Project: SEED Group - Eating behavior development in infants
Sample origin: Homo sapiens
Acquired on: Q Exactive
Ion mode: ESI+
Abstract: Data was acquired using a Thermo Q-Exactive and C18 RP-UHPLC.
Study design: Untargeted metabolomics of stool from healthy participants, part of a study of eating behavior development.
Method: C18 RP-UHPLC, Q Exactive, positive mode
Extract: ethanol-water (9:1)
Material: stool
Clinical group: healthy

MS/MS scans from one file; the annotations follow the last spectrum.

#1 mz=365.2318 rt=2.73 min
147.1168 100 C11H15+
329.2106 32 C21H29O3+ loss of 2 H2O
269.1895 24 C19H25O+ loss of C2H8O4
347.2217 20 C21H31O4+ loss of H2O
311.1996 20 C21H27O2+ loss of 3 H2O
105.0698 17 C8H9+
81.0699 16 C6H9+
251.1791 16 C19H23+
119.0854 10 C9H11+
365.2324 10 C21H33O5+ precursor
293.1893 7 C21H25O+ loss of H8O4
175.1116 6 C12H15O+
145.1012 6 C11H13+
148.1201 6
287.2000 6 C19H27O2+ loss of C2H6O3
93.0698 5 C7H9+
131.0854 5 C10H11+
107.0854 5 C8H11+
157.1012 5 C12H13+
173.0960 5 C12H13O+
91.0542 5 C7H7+
203.1430 4 C14H19O+
95.0854 4 C7H11+
139.0752 4 C8H11O2+
149.1325 4
67.0545 4
153.0909 4
133.1010 4
#2 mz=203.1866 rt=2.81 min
115.0866 100 C5H11N2O+ loss of C4H12N2
72.0810 81 C4H10N+
203.1867 35 C9H23N4O+ precursor
186.1601 34 C9H20N3O+ loss of NH3
132.1131 18 C5H14N3O+ loss of C4H9N
86.0965 13 C5H12N+
126.0549 6
84.0809 6 C5H10N+
69.0702 5 C5H9+
56.9652 4
84.0445 4 C4H6NO+
144.0227 3
116.0900 3
157.0761 3
169.0972 2
184.1333 2
87.0553 2
94.0413 2
85.0285 2
114.1027 2
138.0551 2
79.0706 2
107.0854 2
73.0844 2
187.1639 2
95.0493 2
86.0601 2
130.0254 2
#3 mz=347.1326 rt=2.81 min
234.0485 100 C8H9N3NaO4+
347.1325 98 C14H20N4NaO5+ precursor
86.0965 29 C5H12N+
187.1441 23
330.1057 20 C14H17N3NaO5+ loss of NH3
217.0222 17 C8H6N2NaO4+
215.1393 7 C10H19N2O3+
84.0808 6 C5H10N+
74.0602 5 C3H8NO+
142.1227 5 C8H16NO+
70.0654 4 C4H8N+
235.0520 4
188.1473 4
319.1358 4
101.0709 4
72.0810 3
233.1498 3
160.0481 3
132.1021 3
89.0598 3
87.0997 3
301.1266 2
95.0490 2
146.1653 2
233.0648 2
329.1214 2
188.0427 2
169.1337 2
#4 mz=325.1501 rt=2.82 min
262.1183 100 C13H16N3O3+ loss of CH5NO2
308.1233 24 C14H18N3O5+ loss of NH3
206.0560 22 C9H8N3O3+
194.0559 15 C8H8N3O3+
69.0701 8 C5H9+
263.1215 8
195.0401 5 C8H7N2O4+
178.0609 4
220.0717 3
197.0920 3
169.0970 3
149.0343 2
325.1501 2 C14H21N4O5+ precursor
244.1077 2
167.0452 2
290.1133 2
309.1264 2
146.1651 2
125.0346 1
72.0810 1
234.1237 1
89.0596 1
207.0593 1
86.0964 1
#5 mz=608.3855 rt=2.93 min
89.0597 100 C4H9O2+
133.0858 60
177.1120 15 C8H17O4+
62.0604 12
87.0441 11 C4H7O2+
131.0702 4
447.3473 3
90.0629 3
107.0702 2
221.1383 2
175.0964 2
134.0890 2
547.3314 2
73.0650 2
117.0909 1
86.0964 1
#6 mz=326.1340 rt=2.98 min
197.0920 100 C9H13N2O3+
326.1343 84 C14H20N3O6+ precursor
179.0814 71 C9H11N2O2+
151.0866 28 C8H11N2O+
280.1286 25 C13H18N3O4+ loss of CH2O2
123.0916 21 C7H11N2+
137.0345 18 C6H5N2O2+
155.0451 17 C6H7N2O3+
308.1233 17 C14H18N3O5+ loss of H2O
86.0965 14 C5H12N+
89.0597 10 C4H9O2+
169.0971 7 C8H13N2O2+
102.0549 6 C4H8NO2+
133.0858 5
84.0808 4 C5H10N+
84.0444 4 C4H6NO+
148.0602 4
252.1340 4
198.0953 4
182.1178 4
262.1180 3
196.1083 3
130.0499 3
109.0396 3
124.0751 3
234.1240 3
240.1703 3
70.0654 3
#7 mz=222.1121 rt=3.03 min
120.0807 100 C8H10N+ phenylalanine immonium
166.0862 32 C9H12NO2+ loss of C3H4O
148.1120 18 C10H14N+ loss of C2H2O3
73.0286 6
176.1069 6 C11H14NO+ loss of CH2O2
86.0965 5 C5H12N+
89.0597 5
121.0841 4
84.0808 3 C5H10N+
57.0339 3 C3H5O+
149.1157 3
180.1018 3
222.1122 2 C12H16NO3+ precursor
174.9846 2
176.9806 2
131.0491 2 C9H7O+ loss of C3H9NO2
199.9968 1
167.0898 1
149.0600 1 C9H9O2+ loss of C3H7NO
133.0863 1
95.0492 1
69.0702 1 C5H9+
58.0417 1
80.0544 1
94.0412 1
103.0539 1 C8H7+
#8 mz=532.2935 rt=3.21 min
335.2365 100 C24H31O+
126.0219 87 C2H8NO3S+
460.2515 53 C26H38NO4S+ loss of H8O4
317.2260 46 C24H29+
223.1452 30
235.1480 24 C18H19+
209.1324 23 C16H17+
227.1432 21 C16H19O+
208.0638 21 C7H14NO4S+
253.1582 20 C18H21O+
478.2625 16 C26H40NO5S+ loss of 3 H2O
211.1477 16 C16H19+
157.1012 15 C12H13+
225.1637 14 C17H21+
159.1168 13 C12H15+
197.1323 13 C15H17+
199.1480 11 C15H19+
353.2475 10 C24H33O2+
183.1167 10 C14H15+
95.0854 9 C7H11+
336.2401 9
145.1012 9 C11H13+
86.0965 8 C5H12N+
164.1069 8 C10H14NO+
241.1561 8
185.1323 8 C14H17+
85.0648 8 C5H9O+
171.1167 7 C13H15+
#9 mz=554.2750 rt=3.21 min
148.0039 100
411.2508 14
429.2611 12 C24H38NaO5+
518.2547 9
482.2326 7
536.2645 7 C26H43NNaO7S+ loss of H2O
500.2436 5
393.2399 5
554.2676 4
375.2292 3
89.0597 3
86.0965 3
213.1236 2
357.2199 2
84.0809 2
70.0654 2
335.2368 1
412.2544 1
483.2354 1
430.2644 1
87.0441 1
#10 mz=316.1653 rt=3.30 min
157.0761 100 C10H9N2+
172.9427 97
190.9532 96
86.0965 96 C5H12N+
316.1653 71 C17H22N3O3+ precursor
298.1545 61 C17H20N3O2+ loss of H2O
176.0488 58
195.9586 42
213.9694 36
84.0808 32 C5H10N+
270.1595 31 C16H20N3O+ loss of CH2O2
130.0652 26 C9H8N+
130.0559 24
171.1128 23 C8H15N2O2+
124.0756 22 C7H10NO+
154.9321 22
175.0865 21 C10H11N2O+
125.0056 20
88.0394 19 C3H6NO2+
98.0839 19
129.1022 19 C6H13N2O+
56.9652 18
155.1177 18 C8H15N2O+
72.0809 18 C4H10N+
132.1020 17 C6H14NO2+
70.0654 17 C4H8N+
185.0706 16 C11H9N2O+
81.0700 15 C6H9+
#11 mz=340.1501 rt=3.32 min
340.1500 100 C15H22N3O6+ precursor
87.0441 88 C4H7O2+
89.0597 78 C4H9O2+
193.0971 76 C10H13N2O2+
86.0965 59 C5H12N+
276.1338 36 C14H18N3O3+ loss of CH2O2 + H2O
165.1024 34 C9H13N2O+
211.1077 34 C10H15N2O3+
133.0860 28
84.0809 26 C5H10N+
70.0654 21 C4H8N+
131.0703 19 C6H11O3+
322.1392 17 C15H20N3O5+ loss of H2O
294.1437 16 C14H20N3O4+ loss of CH2O2
59.0496 13 C3H7O+
209.0559 12 C9H9N2O4+
151.0502 11 C7H7N2O2+
73.0286 11 C3H5O2+
208.0716 9 C9H10N3O3+
72.0809 9 C4H10N+
120.0808 8 C8H10N+
129.1020 8 C6H13N2O+
69.0702 7 C5H9+
229.1552 7
103.0754 6 C5H11O2+
220.0717 6 C10H10N3O3+
138.0914 6 C8H12NO+
199.1805 6
#12 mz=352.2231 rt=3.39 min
334.2122 100 C18H28N3O3+ loss of H2O
175.1230 52 C11H15N2+
352.2229 38 C18H30N3O4+ precursor
177.1386 14 C11H17N2+
193.1335 13 C11H17N2O+
288.2065 11 C17H26N3O+ loss of CH2O2 + H2O
335.2161 9
107.0603 8 C6H7N2+
119.0603 6 C7H7N2+
133.0760 5
86.0965 4 C5H12N+
176.1289 4
221.1287 3
84.0809 3
69.0702 2
159.0916 2
137.0707 2
164.1072 1
132.1019 1
120.0809 1
134.0837 1
136.0757 1
#13 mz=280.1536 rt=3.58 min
136.0757 100 C8H10NO+ tyrosine immonium
182.0811 67 C9H12NO3+ loss of C6H10O
165.0546 54 C9H9O3+
71.0858 10 C5H11+
123.0440 8 C7H7O2+
99.0803 7 C6H11O+
147.0440 6 C9H7O2+
119.0491 6 C8H7O+
137.0792 3
76.0395 3
234.1487 3 C14H20NO2+ loss of CH2O2
86.0964 3 C5H12N+
183.0846 3
91.0542 2 C7H7+ benzyl/tropylium
105.0698 2
166.0581 2
84.0809 2
56.9652 1
150.0073 1
81.0701 1
234.9515 1
93.0697 1
#14 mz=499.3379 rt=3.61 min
335.2365 100 C24H31O+
410.2690 76 C26H36NO3+ loss of H11NO4
428.2794 60 C26H38NO4+ loss of H9NO3
317.2257 44
446.2899 29 C26H40NO5+ loss of 2 H2O + NH3
89.0597 29
76.0395 29 C2H6NO2+
120.0808 23 C8H10N+
209.1324 22 C16H17+
86.0964 20 C5H12N+
227.1430 18 C16H19O+
353.2478 18 C24H33O2+
158.0812 17 C7H12NO3+
235.1479 15 C18H19+
87.0441 14 C4H7O2+
133.0859 14
103.0389 13 C4H7O3+
159.1163 13 C12H15+
157.1011 12 C12H13+
464.3004 12 C26H42NO6+ loss of H2O + NH3
253.1582 11 C18H21O+
211.1479 11 C16H19+
336.2398 11
411.2718 10
225.1634 10 C17H21+
145.1010 9 C11H13+
84.0809 9 C5H10N+
95.0854 9 C7H11+
#15 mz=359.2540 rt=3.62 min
84.0808 100 C5H10N+
359.2557 22 C18H35N2O5+ precursor
296.2210 14 C17H30NO3+ loss of CH5NO2
86.0965 10 C5H12N+
130.0862 7 C6H12NO2+
89.0597 7
129.1021 6 C6H13N2O+
70.0654 4
147.1134 3 C6H15N2O2+
133.0860 3
278.2112 3
81.0699 3 C6H9+
295.2370 3
85.0841 3
161.1323 3 C12H17+
72.0810 3
119.0855 2 C9H11+
107.0855 2 C8H11+
95.0854 2 C7H11+
93.0698 2 C7H9+
105.0700 2 C8H9+
69.0702 2 C5H9+
95.0490 2 C6H7O+
203.1428 2
135.1166 2 C10H15+
323.2319 2 C18H31N2O3+ loss of 2 H2O
341.2445 2 C18H33N2O4+ loss of H2O
122.0269 2
#16 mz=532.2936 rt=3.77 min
255.2105 100 C19H27+
253.1948 85 C19H25+
126.0219 62 C2H8NO3S+
89.0597 34 C4H9O2+
196.0273 30 C5H10NO5S+
335.2364 29 C24H31O+
460.2513 27 C26H38NO4S+ loss of H8O4
283.2414 23 C21H31+
137.0457 23
293.2254 23
271.2052 21 C19H27O+
478.2619 19 C26H40NO5S+ loss of 3 H2O
133.0859 16
159.1168 14 C12H15+
145.1011 12 C11H13+
147.1168 11 C11H15+
199.1480 10 C15H19+
317.2258 9 C24H29+
224.0585 9 C7H14NO5S+
185.1324 9 C14H17+
256.2138 8
227.1431 8 C16H19O+
107.0855 8 C8H11+
173.1324 8 C13H17+
211.1479 8 C16H19+
225.1635 8 C17H21+
254.1984 7
161.1323 7 C12H17+
#17 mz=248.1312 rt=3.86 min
150.0583 100 C5H12NO2S+ loss of C6H10O
104.0528 83 C4H10NS+
133.0317 41 C5H9O2S+
56.0499 22 C3H6N+
200.1279 22 C10H18NO3+ loss of CH4S
71.0858 19 C5H11+
99.0804 14 C6H11O+
154.1226 7 C9H16NO+ loss of C2H6O2S
61.0110 5 C2H5S+
102.0549 5 C4H8NO2+
202.1259 3 C10H20NOS+ loss of CH2O2
86.0965 3 C5H12N+
151.0618 2
84.0807 2 C5H10N+
105.0564 1
203.0590 1
201.1306 1
248.1312 1 C11H22NO3S+ precursor
#18 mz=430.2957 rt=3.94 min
337.2522 100 C24H33O+ loss of C2H7NO3
412.2845 91 C26H38NO3+ loss of H2O
319.2418 65 C24H31+
76.0395 65 C2H6NO2+
209.1325 61 C16H17+
227.1432 42 C16H19O+
271.2011 41
213.1637 37 C16H21+
158.0812 33 C7H12NO3+
159.1169 32 C12H15+
199.1481 29 C15H19+
430.2943 27 C26H40NO4+ precursor
107.0854 24 C8H11+
112.1121 23
86.0965 23
211.1484 23 C16H19+
81.0700 22 C6H9+
145.1012 22 C11H13+
95.0855 21 C7H11+
119.0854 21 C9H11+
133.1011 20
147.1168 20 C11H15+
185.1323 19 C14H17+
227.1785 18 C17H23+
157.1012 18 C12H13+
105.0699 18 C8H9+
93.0698 17 C7H9+
161.1324 17 C12H17+
#19 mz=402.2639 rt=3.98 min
367.2270 100 C24H31O3+ loss of H2O + NH3
339.2321 59 C23H31O2+ loss of CH5NO2
349.2165 58 C24H29O2+ loss of 2 H2O + NH3
321.2209 43 C23H29O+ loss of CH7NO3
385.2372 38 C24H33O4+ loss of NH3
402.2631 24 C24H36NO4+ precursor
197.1324 22 C15H17+
303.2103 15 C23H27+ loss of CH9NO4
86.0965 14 C5H12N+
159.1167 14 C12H15+
331.2062 13 C24H27O+ loss of H9NO3
241.1220 13 C16H17O2+
211.1479 13 C16H19+
257.1535 13 C17H21O2+
147.1169 13 C11H15+
89.0597 13
368.2300 12
195.1166 9 C15H15+
95.0855 9 C7H11+
107.0855 9 C8H11+
99.0441 9 C5H7O2+
145.1013 9 C11H13+
93.0699 9 C7H9+
242.2119 8 C14H28NO2+
291.1744 8 C21H23O+
225.1275 8 C16H17O+
209.1327 8 C16H17+
81.0700 7 C6H9+
#20 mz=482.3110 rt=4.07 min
255.2103 100 C19H27+
253.1947 74 C19H25+
335.2364 46 C24H31O+
410.2687 37 C26H36NO3+ loss of H8O4
76.0395 27 C2H6NO2+
293.2253 26
146.0447 25 C5H8NO4+
283.2413 24 C21H31+
271.2051 22 C19H27O+
428.2793 21 C26H38NO4+ loss of 3 H2O
317.2256 18 C24H29+
227.1430 14 C16H19O+
159.1168 14 C12H15+
128.0341 13 C5H6NO3+
145.1010 13 C11H13+
199.1479 12 C15H19+
185.1323 10 C14H17+
209.1323 9 C16H17+
147.1168 9 C11H15+
353.2475 9 C24H33O2+
211.1479 9 C16H19+
173.1324 9 C13H17+
183.1167 9 C14H15+
253.1588 8 C18H21O+
100.0392 8 C4H6NO2+
256.2139 8
235.1478 8 C18H19+
95.0855 8 C7H11+
#21 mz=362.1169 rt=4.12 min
268.1077 100 C15H14N3O2+ loss of C2H6O2S
314.1127 69 C16H16N3O4+ loss of CH4S
316.1111 68 C16H18N3O2S+ loss of CH2O2
231.0764 65 C12H11N2O3+
61.0110 65 C2H5S+
213.0658 52 C12H9N2O2+
362.1171 33 C17H20N3O4S+ precursor
130.0651 30 C9H8N+
203.0814 21 C11H11N2O2+
157.0761 17 C10H9N2+
185.0709 16 C11H9N2O+
104.0528 13 C4H10NS+
56.0499 11 C3H6N+
125.0345 10 C5H5N2O2+
269.1108 8
158.0601 8 C10H8NO+
317.1142 6
315.1164 6
83.0492 5 C5H7O+
242.0922 5 C13H12N3O2+
232.0795 4
116.0493 4
190.0609 4
103.0541 3
288.1161 3
214.0691 3
150.0669 3
212.0813 2
#22 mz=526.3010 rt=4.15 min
297.2205 100 C21H29O+
315.2314 38 C21H31O2+
89.0597 34 C4H9O2+
279.2101 26 C21H27+
133.0860 16
159.1168 16 C12H15+
333.2420 15 C21H33O3+
81.0700 14 C6H9+
87.0441 13 C4H7O2+
255.2103 13 C19H27+
145.1011 12 C11H13+
85.0648 11 C5H9O+
95.0855 10 C7H11+
133.1010 10
298.2239 10
147.1166 10 C11H15+
86.0965 10
253.1946 8 C19H25+
84.0809 8
109.1011 8 C8H13+
505.9438 8
73.0286 8 C3H5O2+
121.1012 8 C9H13+
215.1431 7 C15H19O+
223.1484 7 C17H19+
71.0494 7 C4H7O+
141.0182 7 C6H5O4+
119.0854 6 C9H11+

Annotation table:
1 (365.2318): The ion is C21H33O5+.
2 (203.1866): The ion is C9H23N4O+. Class: Carboxylic acids and derivatives.
3 (347.1326): The ion is C14H20N4NaO5+. This ion alone may not settle the call.
4 (325.1501): The ion is C14H21N4O5+. Class: Carboxylic acids and derivatives.
5 (608.3855): The ion is C26H58NO14+. Class: Organooxygen compounds.
6 (326.1340): Ion C14H20N3O6+, likely [M+H]+ of C14H19N3O6; structure open. Class: Carboxylic acids and derivatives.
7 (222.1121): Level 2: C12H15NO3 | [M+H]+ | CCC(=O)NC(Cc1ccccc1)C(=O)O
8 (532.2935): Ion C26H46NO8S+, likely [M+H]+ of C26H45NO8S; structure open. Class: Steroids and steroid derivatives.
Chance of each structure for C26H45NO8S [M+H]+: CC(CCC(=O)NCCS(=O)(=O)O)C1CCC2C3C(O)CC4C(O)C(O)CCC4(C)C3CC(O)C12C, p=9%; CC(CCC(=O)NCCS(=O)(=O)O)C1CCC2(O)C3C(O)CC4CC(O)CC(O)C4(C)C3CCC12C, p=5%; CC(CC(O)C(=O)NCCS(=O)(=O)O)C1CC(O)C2C3C(O)CC4CC(O)CCC4(C)C3CCC12C, p=5%; CC(CCC(=O)NCCS(=O)(=O)O)C1CCC2C3C(O)C(O)C4CC(O)CCC4(C)C3CC(O)C12C (in silico), p=3%; other, p=78%
9 (554.2750): Ion C26H45NNaO8S+, likely [M+Na]+ of C26H45NO8S; structure open. Class: Steroids and steroid derivatives.
Chance of each structure for C26H45NO8S [M+Na]+: CC(CCC(=O)NCCS(=O)(=O)O)C1CCC2C3C(O)C(O)C4CC(O)CCC4(C)C3CC(O)C12C (in silico), p=8%; CC(CCC(=O)NCCS(=O)(=O)O)C1CCC2C3C(O)CC4C(O)C(O)CCC4(C)C3CC(O)C12C, p=4%; other, p=88%
10 (316.1653): Ion C17H22N3O3+, likely [M+H]+ of C17H21N3O3; structure open.
Chance of each structure for C17H21N3O3 [M+H]+: CC(C)CC1NC(=O)C2CC3(O)c4ccccc4NC3N2C1=O, p=45%; other, p=55%
11 (340.1501): Ion C15H22N3O6+, likely [M+H]+ of C15H21N3O6; structure open.
12 (352.2231): Ion C18H30N3O4+, likely [M+H]+ of C18H29N3O4; structure open. Class: Carboxylic acids and derivatives.
13 (280.1536): [M+H]+ of C15H21NO4; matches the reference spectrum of CCCCCC(=O)NC(Cc1ccc(O)cc1)C(=O)O.
14 (499.3379): Ion C26H47N2O7+, likely [M+NH4]+ of C26H43NO7; structure open. Class: Steroids and steroid derivatives.
15 (359.2540): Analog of FA 12:2 amide of lysine; mass difference +34.0055, +H2O2. Likely C18H34N2O5, observed as [M+H]+. The scaffold is a hypothesis.
16 (532.2936): Ion C26H46NO8S+, likely [M+H]+ of C26H45NO8S; structure open. Class: Steroids and steroid derivatives.
17 (248.1312): Putatively Met-C6:0 (C11H21NO3S, [M+H]+): C(CCC)CC(=O)NC(CCSC)C(=O)O
18 (430.2957): C26H43NO6, seen as [M+H-2H2O]+. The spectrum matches glycocholic acid, CC(CCC(O)=NCC(=O)O)C1CCC2C3C(O)CC4CC(O)CCC4(C)C3CC(O)C12C (MSI level 2). Belongs to Steroids and steroid derivatives.
19 (402.2639): The ion is C24H36NO4+. Class: Steroids and steroid derivatives.
20 (482.3110): Ion C26H44NO7+, likely [M+H]+ of C26H43NO7; structure open. Class: Steroids and steroid derivatives.
21 (362.1169): Ion C17H20N3O4S+, likely [M+H]+ of C17H19N3O4S; structure open. Class: Carboxylic acids and derivatives.
22 (526.3010): Ion C27H44NO9+, likely [M+NH4]+ of C27H40O9; structure open. Class: Steroids and steroid derivatives.
